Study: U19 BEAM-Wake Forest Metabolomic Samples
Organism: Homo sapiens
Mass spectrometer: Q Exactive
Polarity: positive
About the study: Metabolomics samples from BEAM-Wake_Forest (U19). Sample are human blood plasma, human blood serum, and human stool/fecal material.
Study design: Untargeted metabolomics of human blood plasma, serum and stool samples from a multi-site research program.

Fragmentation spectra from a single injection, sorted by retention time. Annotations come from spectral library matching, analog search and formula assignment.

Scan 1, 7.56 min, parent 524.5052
54.034 8 C3H4N+
56.050 3
67.055 5 C5H7+
83.086 3
95.060 7
236.237 9 C16H30N+
242.247 4
252.269 8 C17H34N+
264.269 100 C18H34N+
265.272 23
282.279 16 C18H36NO+
283.283 3
302.748 3
506.494 5 C33H64NO2+ loss of H2O
Interpretation: [M+H]+ of Cer 18:1;O2/15:0, C33H65NO3 (rule-based lipid annotation).

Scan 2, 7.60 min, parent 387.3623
57.070 43 C4H9+
71.086 44 C5H11+
81.070 75 C6H9+
83.086 48 C6H11+
95.086 100 C7H11+
109.101 71 C8H13+
121.101 44 C9H13+
129.055 45
133.102 42 C10H13+
135.117 90 C10H15+
147.117 90 C11H15+
149.133 38 C11H17+
161.133 84 C12H17+
369.352 98 C27H45+ loss of H2O
Interpretation: C27H47O+; most likely C27H46O as [M+H]+. No structure assigned. Likely class: Steroids and steroid derivatives. Estimated probability 0.96.
Chance of each structure for C27H46O [M+H]+: Cholestan-3-One, CC(C)CCCC(C)C1CCC2C3CCC4CC(=O)CCC4(C)C3CCC12C (0.30); CC(C)CCCC(C)C1CCC2C3CCC4CC(O)CCC45CC35CCC12C (0.05); other (0.65)

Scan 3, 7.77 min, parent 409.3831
69.070 29 C5H9+
81.070 57 C6H9+
83.086 26 C6H11+
95.086 100 C7H11+
107.086 31 C8H11+
109.101 80 C8H13+
121.101 51 C9H13+
123.117 38 C9H15+
135.117 44 C10H15+
137.133 32 C10H17+
149.133 53 C11H17+
177.164 31 C13H21+
191.180 38 C14H23+
203.180 34 C15H23+
Interpretation: Composition C30H49+; not identified further. Estimated probability 1.00.

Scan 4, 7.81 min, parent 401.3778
71.086 47 C5H11+
81.070 65 C6H9+
83.086 38 C6H11+
95.086 81 C7H11+
107.086 38 C8H11+
109.101 87 C8H13+
121.101 47 C9H13+
123.117 40 C9H15+
133.102 50 C10H13+
135.117 100 C10H15+
147.117 65 C11H15+
161.133 57 C12H17+
175.149 39 C13H19+
383.367 74 C28H47+ loss of H2O
Interpretation: C28H49O+; most likely C28H48O as [M+H]+. No structure assigned. Likely class: Steroids and steroid derivatives. Estimated probability 0.82.
Chance of each structure for C28H48O [M+H]+: CC1=C(CCC2=CCCC3(C)C2CCC3C(C)CCC(C)C(C)C)CC(O)CC1 (0.04); Fungisterol, CC(C)C(C)CCC(C)C1CCC2C3=CCC4CC(O)CCC4(C)C3CCC21C (0.03); CC(C)C(C)CCC(C)C1CCC2C3=CCC4CCCC(O)C4(C)C3CCC21C (0.03); other (0.90)

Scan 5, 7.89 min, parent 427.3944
81.070 40 C6H9+
95.086 98 C7H11+
107.086 44 C8H11+
109.101 100 C8H13+
121.101 68 C9H13+
123.117 44 C9H15+
135.117 66 C10H15+
147.117 31 C11H15+
149.133 65 C11H17+
161.132 30 C12H17+
163.148 44 C12H19+
175.148 27 C13H19+
191.180 63 C14H23+
369.351 68 C27H45+ loss of C3H6O
Interpretation: C30H51O+; most likely C30H50O as [M+H]+. No structure assigned. Likely class: Prenol lipids. Estimated probability 0.93.
Chance of each structure for C30H50O [M+H]+: Friedelin, CC1C(=O)CCC2C1(C)CCC1C2(C)CCC2(C)C3CC(C)(C)CCC3(C)CCC12C (0.48); Germanicol, CC1(C)C=C2C3CCC4C5(C)CCC(O)C(C)(C)C5CCC4(C)C3(C)CCC2(C)CC1 (0.08); CC1C(=O)CCC2C1(C)CCC1(C)C3(C)CCC4(C)CCC(C)(C)CC4C3CCC21C (0.05); CC1CC(C)(C)CC2C1CCC1(C)C3CCC4(C)C(C)C(=O)CCC4C3(C)CCC21C (0.03); other (0.36)

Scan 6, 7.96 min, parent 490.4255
57.070 9 C4H9+
69.070 11 C5H9+
71.086 5 C5H11+
83.086 9 C6H11+
97.101 7 C7H13+
111.117 6 C8H15+
147.081 9 C10H11O+
149.096 6 C10H13O+
153.091 4 C9H13O2+
165.091 44 C10H13O2+
166.094 6
207.102 100 C12H15O3+
208.105 14
473.399 5
Interpretation: Neutral formula C31H52O3 ([M+NH4]+); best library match alpha-TOCHOPHERYL ACETATE, SMILES CC(=O)Oc1c(C)c(C)c2c(c1C)CCC(C)(CCCC(C)CCCC(C)CCCC(C)C)O2. Chain, branch and double-bond positions are not determined. (Lipids and lipid-like molecules / Prenol lipids)

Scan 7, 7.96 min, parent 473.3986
57.070 8 C4H9+
69.070 9 C5H9+
71.086 5 C5H11+
83.086 7 C6H11+
97.101 8 C7H13+
111.117 5 C8H15+
147.081 6 C10H11O+
149.096 6 C10H13O+
153.091 4 C9H13O2+
165.091 44 C10H13O2+
166.095 4
207.102 100 C12H15O3+
208.105 13
430.382 6
Interpretation: Neutral formula C31H52O3 ([M+H]+); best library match alpha-TOCHOPHERYL ACETATE, SMILES C(C)(CCCC(C)C)CCCC(C)CCCC1(C)CCc2c(C)c(OC(C)=O)c(C)c(C)c2O1. Branching and double-bond position are not determined by this spectrum. (Prenol lipids)

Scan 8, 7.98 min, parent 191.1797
67.029 41
67.055 17 C5H7+
81.070 44 C6H9+
95.086 100 C7H11+ loss of C7H12
109.101 63 C8H13+ loss of C6H10
121.101 32 C9H13+ loss of C5H10
135.117 54 C10H15+ loss of C4H8
141.054 14
149.082 60
150.086 29
150.103 12
151.098 14
175.098 12
191.180 18 C14H23+ precursor
Interpretation: Composition C14H23+; not identified further. Estimated probability 0.92.

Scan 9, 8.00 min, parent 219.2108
67.055 41 C5H7+
69.070 18 C5H9+
81.070 92 C6H9+
93.070 16 C7H9+
95.086 94 C7H11+
107.086 19 C8H11+
109.101 100 C8H13+
121.101 21 C9H13+ loss of C7H14
123.117 78 C9H15+ loss of C7H12
135.117 32 C10H15+ loss of C6H12
137.133 18 C10H17+ loss of C6H10
149.133 38 C11H17+ loss of C5H10
163.148 32 C12H19+ loss of C4H8
219.211 30 C16H27+ precursor
Interpretation: Composition C16H27+; not identified further. Estimated probability 1.00.

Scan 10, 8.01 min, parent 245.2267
67.055 14 C5H7+
81.070 40 C6H9+
93.070 25 C7H9+
95.086 42 C7H11+
107.086 14 C8H11+
109.101 41 C8H13+
121.101 40 C9H13+
135.117 100 C10H15+
149.133 97 C11H17+ loss of C7H12
150.136 14
163.148 21 C12H19+ loss of C6H10
189.164 21 C14H21+ loss of C4H8
205.120 13
245.227 44 C18H29+ precursor
Interpretation: Composition C18H29+; not identified further. Estimated probability 1.00.

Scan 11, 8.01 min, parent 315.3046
69.070 20 C5H9+
81.070 73 C6H9+
83.086 23 C6H11+
95.086 100 C7H11+
109.101 72 C8H13+
121.101 35 C9H13+
123.117 37 C9H15+
135.117 53 C10H15+
149.060 52
149.133 51 C11H17+
163.148 35 C12H19+
177.164 19 C13H21+
205.195 21 C15H25+
315.304 33 C23H39+ precursor
Interpretation: Composition C23H39+; not identified further. Estimated probability 0.99.

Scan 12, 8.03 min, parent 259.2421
67.055 22 C5H7+
81.070 78 C6H9+
93.070 21 C7H9+
95.086 90 C7H11+
107.086 32 C8H11+
109.101 75 C8H13+
121.101 44 C9H13+
123.117 35 C9H15+
135.117 90 C10H15+
149.133 100 C11H17+
163.148 80 C12H19+ loss of C7H12
177.164 22 C13H21+ loss of C6H10
189.164 19 C14H21+ loss of C5H10
259.242 51 C19H31+ precursor
Interpretation: Composition C19H31+; not identified further. Estimated probability 1.00.

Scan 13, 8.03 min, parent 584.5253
60.045 43 C2H6NO+
67.055 20 C5H7+
69.070 25 C5H9+
81.070 40 C6H9+
83.086 29 C6H11+
95.086 31 C7H11+
97.101 22 C7H13+
109.101 22 C8H13+
252.269 100 C17H34N+
253.272 20
270.279 73 C17H36NO+
272.258 28 C16H34NO2+
524.505 59 C33H66NO3+ loss of C2H4O2
525.508 25
Interpretation: C35H70NO5+; most likely C35H69NO5 as [M+H]+. No structure assigned. Estimated probability 0.99.

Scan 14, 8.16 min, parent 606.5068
60.045 9 C2H6NO+
67.055 6 C5H7+
81.070 8 C6H9+
91.888 11
93.070 6 C7H9+
95.086 13 C7H11+
99.081 8 C6H11O+
107.086 5 C8H11+
252.270 8 C17H34N+
277.216 9 C18H29O2+
309.243 6 C19H33O3+
327.304 6
546.486 17 C33H65NNaO3+ loss of C2H4O2
606.507 100 C35H69NNaO5+ precursor
Interpretation: Composition C35H69NNaO5+; not identified further. Another ion of the same compound would help confirm this. Estimated probability 0.90.
